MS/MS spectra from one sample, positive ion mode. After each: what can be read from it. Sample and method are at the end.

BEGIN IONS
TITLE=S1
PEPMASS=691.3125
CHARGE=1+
109.0956 139
165.0851 140
175.1076 129 C7H15N2O3+
184.0705 191
241.1904 111
249.1162 199 C9H15F2N4O2+
267.1213 138
299.0648 132
473.2307 246
474.2301 121
476.2301 128
503.2407 252
515.2477 133
549.2454 165
613.2789 571
614.2829 329 C34H36F2N6O3+•
641.2791 290 C34H35F2N8O3+ (CH6O2 lost)
642.2746 175
673.3046 794 C35H39F2N8O4+ (H2O lost)
674.3158 330 C35H40F2N8O4+•
675.3177 186
691.3168 999 C35H41F2N8O5+ precursor
END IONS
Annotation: Ion C35H41F2N8O5+; neutral C35H40F2N8O5, RDBE 19; structure open. tR 8.0 min.

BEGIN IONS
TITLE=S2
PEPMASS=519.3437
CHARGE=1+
459.3218 999 C30H44NaO2+ (C2H4O2 lost)
460.3265 296
461.3282 47
519.3437 940 C32H48NaO4+ precursor
END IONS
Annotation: Composition C32H48NaO4+; not identified further. Another ion of the same compound would help confirm this. (p = 0.97). tR 8.0 min.

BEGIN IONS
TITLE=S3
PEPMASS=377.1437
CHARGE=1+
172.0839 98
216.0765 122 C11H10N3O2+ (C6H11NO4 lost)
243.0849 999
244.0877 112
359.1306 48
377.1426 216 C17H21N4O6+ precursor
END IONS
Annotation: Riboflavin, Cc1cc2nc3c(=O)[nH]c(=O)nc-3n(CC(O)C(O)C(O)CO)c2cc1C; C17H20N4O6, [M+H]+. No standard was run. Likely class: Pteridines and derivatives. (p = 0.92). tR 2.7 min.
Ranked candidates for C17H20N4O6 [M+H]+: Riboflavin, Cc1cc2nc3c(=O)[nH]c(=O)nc-3n(CC(O)C(O)C(O)CO)c2cc1C, p=0.92 | something else, p=0.08

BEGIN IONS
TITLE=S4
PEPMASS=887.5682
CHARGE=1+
533.2542 479 C33H33N4O3+
534.2560 164
592.2680 322 C37H38NO6+
593.2738 999 C35H37N4O5+
594.2787 308
595.2828 64
869.5579 189 C55H73N4O5+ (H2O lost)
870.5616 111 C55H74N4O5+•
887.5675 578 C55H75N4O6+ precursor
END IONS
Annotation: Ion C55H75N4O6+, likely [M+H]+ of C55H74N4O6; structure open. Likely class: Tetrapyrroles and derivatives. (p = 0.98). tR 10.1 min.

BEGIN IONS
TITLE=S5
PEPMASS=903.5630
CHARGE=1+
293.2902 94
517.2599 78
533.2574 311 C35H35NO4+•
534.2603 230 C30H36N3O6+
575.2669 259 C35H35N4O4+
576.2654 92
591.2640 209 C37H37NO6+•
592.2662 436 C37H38NO6+
593.2775 999 C35H37N4O5+
594.2797 248
595.2726 116
607.2659 76 C38H39O7+
609.2637 229
611.2515 98 C34H35N4O7+
627.2744 78
867.5519 133
884.5449 73
885.5675 234
886.5630 122 C55H74N4O6+•
887.5626 73
901.5463 193
903.5677 468 C55H75N4O7+ precursor
END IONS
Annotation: Ion C55H75N4O7+, likely [M+H]+ of C55H74N4O7; structure open. Likely class: Tetrapyrroles and derivatives. (p = 0.90). tR 9.4 min.

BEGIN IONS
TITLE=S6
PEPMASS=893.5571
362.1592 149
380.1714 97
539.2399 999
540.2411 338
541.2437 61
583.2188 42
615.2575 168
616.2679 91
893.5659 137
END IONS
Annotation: Unassigned. tR 9.8 min.

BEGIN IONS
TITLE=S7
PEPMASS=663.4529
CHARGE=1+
327.0734 48
383.1437 81
439.2014 313 C26H32O4P+
440.2061 116
495.2631 999 C30H40O4P+ (C12H24 lost)
496.2681 247
497.2679 69
551.3270 553 C34H48O4P+ (C8H16 lost)
552.3297 166
607.3940 234
608.3894 110
663.4490 71 C42H64O4P+ precursor
END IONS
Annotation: C42H63O4P, seen as [M+H]+. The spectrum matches Tris(2,4-di-tert-butylphenyl)phosphate, CC(C)(C)c1ccc(OP(=O)(Oc2ccc(C(C)(C)C)cc2C(C)(C)C)Oc2ccc(C(C)(C)C)cc2C(C)(C)C)c(C(C)(C)C)c1 (MSI level 2). Compound class: Organic acids and derivatives > Organic phosphoric acids and derivatives. tR 10.3 min.

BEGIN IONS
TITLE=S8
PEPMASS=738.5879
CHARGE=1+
107.0831 43
121.0959 42
147.1161 64 C11H15+
193.0806 61
234.1463 42
239.0896 263
240.0951 49
247.2370 41
257.0992 78
259.2405 130 C19H31+
276.2672 999 C19H34N+
277.2687 259
294.2784 60 C19H36NO+
300.2886 98 C18H38NO2+
308.1466 65
396.3426 102
558.5254 158 C37H68NO2+ (C6H12O6 lost)
560.5370 104 C37H70NO2+ (C6H10O6 lost)
735.5013 82
736.5059 91
END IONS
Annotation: Ion C43H80NO8+, likely [M+H]+ of C43H79NO8; structure open. Likely class: Sphingolipids. (p = 0.93). tR 9.3 min.

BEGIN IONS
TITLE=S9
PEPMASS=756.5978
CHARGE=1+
247.2396 50
259.2398 152
276.2669 999 C19H34N+
277.2697 215
294.2777 106 C19H36NO+
300.2883 174 C18H38NO2+
366.3346 47 C23H44NO2+
396.3466 102 C24H46NO3+
558.5225 155 C37H68NO2+ (C6H14O7 lost)
559.5283 56
560.5359 62
576.5342 81 C37H70NO3+ (C6H12O6 lost)
END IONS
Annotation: Ion C43H82NO9+, likely [M+H]+ of C43H81NO9; structure open. Likely class: Sphingolipids. (p = 1.00). tR 9.2 min.

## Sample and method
Sample origin: Atta texana
Instrument: maXis
Run details: extract: dichloromethane-methanol (2:1); setting: fungus garden layer A; material: fungus garden; method: C18 reversed phase LC, maXis Q-TOF, ESI positive
Study: 3D Atta texana fungus garden deconstruction - raw data
